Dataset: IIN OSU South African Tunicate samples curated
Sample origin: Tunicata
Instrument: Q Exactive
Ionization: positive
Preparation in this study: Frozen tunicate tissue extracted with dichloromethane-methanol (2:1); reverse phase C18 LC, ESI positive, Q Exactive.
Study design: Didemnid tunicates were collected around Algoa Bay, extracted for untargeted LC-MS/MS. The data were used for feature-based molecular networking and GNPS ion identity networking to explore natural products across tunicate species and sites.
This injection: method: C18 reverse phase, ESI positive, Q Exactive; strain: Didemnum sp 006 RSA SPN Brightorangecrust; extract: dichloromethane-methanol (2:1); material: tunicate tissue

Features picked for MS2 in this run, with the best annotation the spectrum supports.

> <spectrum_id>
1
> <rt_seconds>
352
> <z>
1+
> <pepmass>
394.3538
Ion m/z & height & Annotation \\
85.065 & 59 & C5H9O+ \\
85.101 & 264 & C6H13+ \\
87.044 & 95 & C4H7O2+ \\
89.060 & 1000 &  \\
101.003 & 55 &  \\
107.070 & 111 & C4H11O3+ \\
113.096 & 57 & C7H13O+ \\
133.085 & 490 &  \\
151.096 & 66 & C6H15O4+ \\
177.112 & 157 &  \\
195.122 & 636 & C8H19O5+ \\
307.134 & 63 &  \\
362.316 & 216 &  \\
363.310 & 574 & C20H43O5+ loss of CH5N \\
377.325 & 324 & C21H45O5+ loss of NH3 \\
-> Ion C21H48NO5+, likely [M+NH4]+ of C21H44O5; structure open.
Candidates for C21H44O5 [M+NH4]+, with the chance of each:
- 0.13 2-[2-[2-(2-tridecoxyethoxy)ethoxy]ethoxy]ethanol, CCCCCCCCCCCCCOCCOCCOCCOCCO
- 0.06 2-[2-[2-(2-tridecan-7-yloxyethoxy)ethoxy]ethoxy]ethanol, CCCCCCC(CCCCCC)OCCOCCOCCOCCO
- 0.04 CCCCCCCCCCCC(C)OCCOCCOCCOCCO (in silico)
- 0.77 none of these

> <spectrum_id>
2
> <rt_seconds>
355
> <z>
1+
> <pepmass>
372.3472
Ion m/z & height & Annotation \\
88.076 & 1000 & C4H10NO+ \\
106.086 & 244 & C4H12NO2+ \\
119.086 & 45 & C9H11+ \\
311.294 & 438 & C20H39O2+ loss of C2H7NO \\
372.346 & 598 & C22H46NO3+ (precursor) \\
-> Ion C22H46NO3+, likely [M+H]+ of C22H45NO3; structure open. Likely class: Fatty Acyls.
Candidates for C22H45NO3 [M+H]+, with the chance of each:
- 0.28 N,N-bis(2-hydroxyethyl)octadecanamide, CCCCCCCCCCCCCCCCCC(=O)N(CCO)CCO
- 0.24 2-(2-hydroxyethylamino)ethyl octadecanoate, CCCCCCCCCCCCCCCCCC(=O)OCCNCCO
- 0.48 none of these

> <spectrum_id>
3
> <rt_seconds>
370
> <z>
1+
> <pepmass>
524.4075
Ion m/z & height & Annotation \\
86.096 & 126 & C5H12N+ \\
104.107 & 1000 & C5H14NO+ \\
125.000 & 69 & C2H6O4P+ \\
184.073 & 175 & C5H15NO4P+ \\
483.344 & 48 &  \\
524.407 & 277 & C27H59NO6P+ (precursor) \\
-> Ion C27H59NO6P+, likely [M+H]+ of C27H58NO6P; structure open.

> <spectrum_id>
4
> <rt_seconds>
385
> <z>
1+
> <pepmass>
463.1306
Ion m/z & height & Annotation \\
91.057 & 162 & C4H11S+ \\
167.055 & 190 &  \\
223.064 & 590 &  \\
225.043 & 584 &  \\
227.022 & 80 &  \\
281.050 & 67 &  \\
283.030 & 89 &  \\
285.009 & 147 &  \\
297.083 & 67 &  \\
299.062 & 1000 & C16H9F2N2O2+ \\
355.070 & 157 &  \\
-> Composition C23H22F3N2O3S+; not identified further.

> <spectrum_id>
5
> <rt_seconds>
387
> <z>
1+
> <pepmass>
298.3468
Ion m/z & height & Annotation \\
85.101 & 158 & C6H13+ \\
87.977 & 11 &  \\
91.057 & 8 &  \\
99.117 & 13 & C7H15+ \\
113.132 & 9 & C8H17+ \\
173.989 & 26 &  \\
215.999 & 8 &  \\
243.779 & 6 &  \\
267.999 & 9 &  \\
284.030 & 26 &  \\
298.347 & 1000 & C20H44N+ (precursor) \\
-> Composition C20H44N+; not identified further. Likely class: Organonitrogen compounds.

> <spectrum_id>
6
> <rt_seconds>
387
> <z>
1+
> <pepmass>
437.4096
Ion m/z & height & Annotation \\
81.070 & 118 & C6H9+ \\
84.081 & 672 & C5H10N+ \\
112.076 & 28 & C6H10NO+ \\
123.117 & 539 & C9H15+ \\
140.143 & 72 & C9H18N+ \\
364.320 & 161 & C23H42NO2+ loss of C4H11N \\
420.382 & 30 & C27H50NO2+ loss of NH3 \\
437.409 & 1000 & C27H53N2O2+ (precursor) \\
-> Ion C27H53N2O2+, likely [M+H]+ of C27H52N2O2; structure open.
Candidates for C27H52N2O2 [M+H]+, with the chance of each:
- 0.13 CCCCCCCCCCCCCCCCC(=O)C(=O)NC1CC(C)(C)NC(C)(C)C1 (in silico)
- 0.07 CCCCCCC(O)CC=CCCCCCCCC(=O)NC1CC(C)(C)NC(C)(C)C1 (in silico)
- 0.80 none of these

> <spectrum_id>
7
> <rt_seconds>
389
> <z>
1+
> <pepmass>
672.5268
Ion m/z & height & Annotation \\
85.101 & 40 & C6H13+ \\
87.044 & 67 & C4H7O2+ \\
89.060 & 1000 & C4H9O2+ \\
133.086 & 704 & C6H13O3+ \\
177.112 & 247 & C8H17O4+ \\
184.073 & 41 &  \\
459.280 & 202 & C20H43O11+ \\
-> Ion C34H74NO11+, likely [M+NH4]+ of C34H70O11; structure open.
Candidates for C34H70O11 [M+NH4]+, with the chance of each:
- 0.28 CCCCCCCCCCCCCCOCCOCCOCCOCCOCCOCCOCCOCCOCCOCCO
- 0.05 CCCCCCCCCCCCC(C)OCCOCCOCCOCCOCCOCCOCCOCCOCCOCCO (in silico)
- 0.67 none of these

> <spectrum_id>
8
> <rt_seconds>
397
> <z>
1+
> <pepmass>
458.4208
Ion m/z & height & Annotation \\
81.070 & 41 & C6H9+ \\
85.101 & 42 & C6H13+ \\
95.085 & 54 & C7H11+ \\
97.101 & 39 & C7H13+ \\
98.097 & 174 & C6H12N+ \\
116.107 & 55 & C6H14NO+ \\
156.138 & 280 & C9H18NO+ \\
174.149 & 879 & C9H20NO2+ \\
325.310 & 404 & C21H41O2+ \\
458.420 & 1000 & C27H56NO4+ (precursor) \\
-> Composition C27H56NO4+; not identified further. Likely class: Fatty Acyls.

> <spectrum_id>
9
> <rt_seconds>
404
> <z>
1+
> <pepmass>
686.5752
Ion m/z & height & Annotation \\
81.070 & 125 & C6H9+ \\
83.086 & 95 & C6H11+ \\
85.101 & 86 & C6H13+ \\
95.086 & 166 & C7H11+ \\
97.101 & 65 & C7H13+ \\
100.044 & 50 &  \\
101.040 & 653 &  \\
109.101 & 97 & C8H13+ \\
123.117 & 55 & C9H15+ \\
156.070 & 59 &  \\
157.067 & 578 &  \\
175.077 & 142 &  \\
184.073 & 235 &  \\
313.274 & 297 & C19H37O3+ \\
357.281 & 61 &  \\
413.307 & 1000 & C27H41O3+ \\
551.503 & 140 & C35H67O4+ \\
651.538 & 413 & C43H71O4+ loss of H2O + NH3 \\
-> Head-group and chain ions give diacylglycerol: DG 16:0_24:6, C43H72O5, [M+NH4]+.

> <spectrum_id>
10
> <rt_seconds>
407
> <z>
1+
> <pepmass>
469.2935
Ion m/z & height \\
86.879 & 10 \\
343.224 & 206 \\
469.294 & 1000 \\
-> No confident match or formula.

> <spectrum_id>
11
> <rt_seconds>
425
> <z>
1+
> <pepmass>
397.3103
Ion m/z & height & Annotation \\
81.070 & 69 & C6H9+ \\
95.086 & 52 & C7H11+ \\
111.117 & 120 & C8H15+ \\
173.096 & 656 & C12H13O+ \\
175.111 & 232 & C12H15O+ \\
191.106 & 1000 & C12H15O2+ \\
201.127 & 41 & C14H17O+ \\
213.127 & 57 & C15H17O+ \\
215.143 & 78 & C15H19O+ \\
231.138 & 60 & C15H19O2+ \\
267.174 & 43 & C19H23O+ \\
379.299 & 403 & C27H39O+ loss of H2O \\
397.311 & 431 & C27H41O2+ (precursor) \\
-> Composition C27H41O2+; not identified further.

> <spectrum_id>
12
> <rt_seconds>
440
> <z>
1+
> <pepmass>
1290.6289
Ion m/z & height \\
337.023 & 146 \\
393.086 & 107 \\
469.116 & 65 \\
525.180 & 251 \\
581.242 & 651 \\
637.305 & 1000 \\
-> No confident match or formula.

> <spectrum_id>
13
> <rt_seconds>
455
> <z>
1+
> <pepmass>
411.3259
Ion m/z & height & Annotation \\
81.070 & 42 & C6H9+ \\
83.086 & 73 & C6H11+ \\
95.086 & 42 & C7H11+ \\
173.096 & 650 & C12H13O+ \\
175.112 & 244 & C12H15O+ \\
191.107 & 1000 & C12H15O2+ \\
213.128 & 82 & C15H17O+ \\
215.143 & 98 & C15H19O+ \\
393.316 & 330 & C28H41O+ loss of H2O \\
411.326 & 453 & C28H43O2+ (precursor) \\
-> Composition C28H43O2+; not identified further.

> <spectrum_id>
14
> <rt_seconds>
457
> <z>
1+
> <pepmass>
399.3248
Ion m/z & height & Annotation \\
173.096 & 569 & C12H13O+ \\
175.112 & 274 & C12H15O+ \\
187.111 & 45 & C13H15O+ \\
191.107 & 1000 & C12H15O2+ \\
201.127 & 62 & C14H17O+ \\
213.127 & 62 & C15H17O+ \\
215.142 & 79 & C15H19O+ \\
227.143 & 59 & C16H19O+ \\
229.159 & 49 & C16H21O+ \\
241.159 & 48 & C17H21O+ \\
381.315 & 512 & C27H41O+ loss of H2O \\
399.326 & 474 & C27H43O2+ (precursor) \\
-> Ion C27H43O2+, likely [M+H]+ of C27H42O2; structure open.
Candidates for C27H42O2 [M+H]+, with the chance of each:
- 0.44 CC(C)CCCC(C)C1CCC2C3=C(CCC21C)C1(C)CCC(O)CC1=CC3=O
- 0.06 CC1=C(C=CC2=CCCC3(C)C2CCC3C(C)CCCC(C)C)CC(O)CC1=O
- 0.50 none of these

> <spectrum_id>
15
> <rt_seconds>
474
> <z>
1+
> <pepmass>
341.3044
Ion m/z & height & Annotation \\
81.070 & 91 & C6H9+ \\
83.086 & 38 & C6H11+ \\
85.101 & 167 & C6H13+ \\
95.086 & 159 & C7H11+ \\
97.101 & 93 & C7H13+ \\
109.101 & 75 & C8H13+ \\
111.117 & 27 & C8H15+ \\
285.278 & 73 & C18H37O2+ loss of C3H4O \\
331.091 & 32 &  \\
341.305 & 1000 & C21H41O3+ (precursor) \\
-> Composition C21H41O3+; not identified further.

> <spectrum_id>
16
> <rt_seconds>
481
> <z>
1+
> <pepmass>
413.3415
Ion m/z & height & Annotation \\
81.070 & 50 & C6H9+ \\
83.086 & 44 & C6H11+ \\
97.101 & 42 & C7H13+ \\
109.101 & 41 & C8H13+ \\
111.117 & 45 & C8H15+ \\
173.096 & 603 & C12H13O+ \\
175.112 & 295 & C12H15O+ \\
187.112 & 81 & C13H15O+ \\
191.106 & 1000 & C12H15O2+ \\
201.127 & 82 & C14H17O+ \\
213.128 & 41 & C15H17O+ \\
215.144 & 84 & C15H19O+ \\
227.144 & 57 & C16H19O+ \\
241.158 & 94 & C17H21O+ \\
395.330 & 575 & C28H43O+ loss of H2O \\
413.341 & 930 & C28H45O2+ (precursor) \\
-> Ion C28H45O2+, likely [M+H]+ of C28H44O2; structure open. Likely class: Steroids and steroid derivatives.
Candidates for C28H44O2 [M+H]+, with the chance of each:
- 0.20 CC(C)C(C)CCC(C)C1CCC2C3=C(CCC21C)C1(C)CCC(O)CC1=CC3=O (in silico)
- 0.80 none of these

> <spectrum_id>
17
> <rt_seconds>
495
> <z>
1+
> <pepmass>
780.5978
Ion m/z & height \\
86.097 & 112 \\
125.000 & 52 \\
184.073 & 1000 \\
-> Unknown.

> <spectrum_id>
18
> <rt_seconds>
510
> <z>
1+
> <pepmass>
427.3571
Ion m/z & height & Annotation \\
173.096 & 682 & C12H13O+ \\
175.112 & 328 & C12H15O+ \\
187.111 & 62 & C13H15O+ \\
191.107 & 1000 & C12H15O2+ \\
201.127 & 67 & C14H17O+ \\
213.127 & 43 & C15H17O+ \\
215.143 & 84 & C15H19O+ \\
227.142 & 55 & C16H19O+ \\
229.159 & 54 & C16H21O+ \\
241.159 & 51 & C17H21O+ \\
409.346 & 484 & C29H45O+ loss of H2O \\
427.357 & 519 & C29H47O2+ (precursor) \\
-> Ion C29H47O2+, likely [M+H]+ of C29H46O2; structure open.
Candidates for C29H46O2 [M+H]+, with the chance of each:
- 0.31 CCC(CCC(C)C1CCC2C3=C(CCC21C)C1(C)CCC(O)CC1=CC3=O)C(C)C
- 0.69 none of these

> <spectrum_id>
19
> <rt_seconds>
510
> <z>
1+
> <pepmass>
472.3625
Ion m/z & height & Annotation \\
81.070 & 340 & C6H9+ \\
83.086 & 113 & C6H11+ \\
93.070 & 68 & C7H9+ \\
95.085 & 373 & C7H11+ \\
97.101 & 121 & C7H13+ \\
109.101 & 282 & C8H13+ \\
111.117 & 102 & C8H15+ \\
121.101 & 155 & C9H13+ \\
123.117 & 148 & C9H15+ \\
133.101 & 93 & C10H13+ \\
135.117 & 128 & C10H15+ \\
137.133 & 107 & C10H17+ \\
149.132 & 64 & C11H17+ \\
161.133 & 79 & C12H17+ \\
177.164 & 67 & C13H21+ \\
273.258 & 336 &  \\
291.268 & 1000 & C20H35O+ \\
335.295 & 180 & C22H39O2+ \\
-> Ion C26H50NO6+, likely [M+NH4]+ of C26H46O6; structure open.

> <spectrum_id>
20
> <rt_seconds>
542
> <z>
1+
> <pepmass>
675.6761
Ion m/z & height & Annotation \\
81.070 & 122 & C6H9+ \\
83.086 & 213 & C6H11+ \\
95.085 & 134 & C7H11+ \\
97.065 & 65 & C6H9O+ \\
97.101 & 248 & C7H13+ \\
107.085 & 55 & C8H11+ \\
109.101 & 98 & C8H13+ \\
111.081 & 68 & C7H11O+ \\
111.117 & 123 & C8H15+ \\
114.091 & 91 & C6H12NO+ \\
121.101 & 97 & C9H13+ \\
123.117 & 58 & C9H15+ \\
128.107 & 55 & C7H14NO+ \\
135.117 & 117 & C10H15+ \\
149.132 & 111 & C11H17+ \\
303.304 & 171 & C22H39+ \\
321.315 & 288 & C22H41O+ \\
338.342 & 1000 & C22H44NO+ \\
-> Composition C44H87N2O2+; not identified further.

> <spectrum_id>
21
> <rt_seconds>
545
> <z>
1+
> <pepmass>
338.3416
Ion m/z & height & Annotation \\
81.070 & 228 & C6H9+ \\
83.086 & 388 & C6H11+ \\
85.101 & 116 & C6H13+ \\
95.086 & 272 & C7H11+ \\
97.065 & 118 & C6H9O+ \\
97.101 & 409 & C7H13+ \\
100.076 & 123 & C5H10NO+ \\
109.101 & 185 & C8H13+ \\
111.080 & 133 & C7H11O+ \\
111.117 & 211 & C8H15+ \\
114.091 & 158 & C6H12NO+ \\
121.101 & 177 & C9H13+ \\
123.117 & 96 & C9H15+ \\
135.117 & 215 & C10H15+ \\
149.132 & 161 & C11H17+ \\
303.304 & 257 & C22H39+ loss of H2O + NH3 \\
321.315 & 355 & C22H41O+ loss of NH3 \\
338.342 & 1000 & C22H44NO+ (precursor) \\
-> Composition C22H44NO+; not identified further. May be an in-source fragment.

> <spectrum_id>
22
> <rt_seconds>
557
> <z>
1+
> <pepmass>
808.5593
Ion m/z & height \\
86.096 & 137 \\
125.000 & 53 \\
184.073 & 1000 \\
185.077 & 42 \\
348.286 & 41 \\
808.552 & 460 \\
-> No annotation.

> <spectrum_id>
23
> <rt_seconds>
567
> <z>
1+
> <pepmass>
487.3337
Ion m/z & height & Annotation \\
263.083 & 254 & C14H16O3P+ \\
319.145 & 500 & C18H24O3P+ \\
375.208 & 1000 & C22H32O3P+ \\
431.270 & 419 & C26H40O3P+ loss of C4H8 \\
487.333 & 135 & C30H48O3P+ (precursor) \\
-> Ion C30H48O3P+, likely [M+H]+ of C30H47O3P; structure open.
Candidates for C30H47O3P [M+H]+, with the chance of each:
- 0.08 CCP(=O)(Oc1ccc(C(C)(C)C)cc1C(C)(C)C)Oc1ccc(C(C)(C)C)cc1C(C)(C)C (in silico)
- 0.06 bis(2,4-ditert-butyl-6-methylphenyl) hydrogen phosphite, Cc1cc(C(C)(C)C)cc(C(C)(C)C)c1OP(O)Oc1c(C)cc(C(C)(C)C)cc1C(C)(C)C
- 0.04 bis(2,4-ditert-butylphenyl) ethyl phosphite, CCOP(Oc1ccc(C(C)(C)C)cc1C(C)(C)C)Oc1ccc(C(C)(C)C)cc1C(C)(C)C
- 0.04 bis(2,6-ditert-butyl-4-methylphenyl) hydrogen phosphite, Cc1cc(C(C)(C)C)c(OP(O)Oc2c(C(C)(C)C)cc(C)cc2C(C)(C)C)c(C(C)(C)C)c1
- 0.78 none of these

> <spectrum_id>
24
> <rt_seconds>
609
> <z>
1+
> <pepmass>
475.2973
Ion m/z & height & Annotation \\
251.047 & 652 & C12H12O4P+ \\
307.110 & 719 & C16H20O4P+ \\
363.172 & 1000 & C20H28O4P+ \\
419.235 & 196 & C24H36O4P+ loss of C4H8 \\
-> Ion C28H44O4P+, likely [M+H]+ of C28H43O4P; structure open. Likely class: Organic phosphoric acids and derivatives.
Candidates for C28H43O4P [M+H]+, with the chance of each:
- 0.36 bis(2,4-ditert-butylphenyl) hydrogen phosphate, CC(C)(C)c1ccc(OP(=O)(O)Oc2ccc(C(C)(C)C)cc2C(C)(C)C)c(C(C)(C)C)c1
- 0.64 none of these

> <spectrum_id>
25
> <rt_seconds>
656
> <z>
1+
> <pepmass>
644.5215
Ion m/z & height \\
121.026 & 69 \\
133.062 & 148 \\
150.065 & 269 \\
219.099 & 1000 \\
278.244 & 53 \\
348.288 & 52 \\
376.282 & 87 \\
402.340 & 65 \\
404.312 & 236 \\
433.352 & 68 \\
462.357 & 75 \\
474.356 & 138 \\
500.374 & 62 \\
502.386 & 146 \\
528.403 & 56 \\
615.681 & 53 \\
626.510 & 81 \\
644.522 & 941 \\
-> No confident match or formula.

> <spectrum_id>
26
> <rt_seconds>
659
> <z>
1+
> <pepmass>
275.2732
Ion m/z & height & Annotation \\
79.054 & 179 & C6H7+ \\
81.070 & 795 & C6H9+ \\
83.086 & 414 & C6H11+ \\
85.101 & 129 & C6H13+ \\
91.054 & 81 & C7H7+ \\
93.070 & 1000 & C7H9+ \\
95.049 & 58 &  \\
95.085 & 326 & C7H11+ \\
97.101 & 134 & C7H13+ \\
107.086 & 545 & C8H11+ \\
109.101 & 211 & C8H13+ \\
111.117 & 78 & C8H15+ \\
121.101 & 613 & C9H13+ \\
123.117 & 80 & C9H15+ \\
135.117 & 148 & C10H15+ \\
149.132 & 455 & C11H17+ \\
163.149 & 150 & C12H19+ \\
275.274 & 155 & C20H35+ (precursor) \\
-> Composition C20H35+; not identified further.
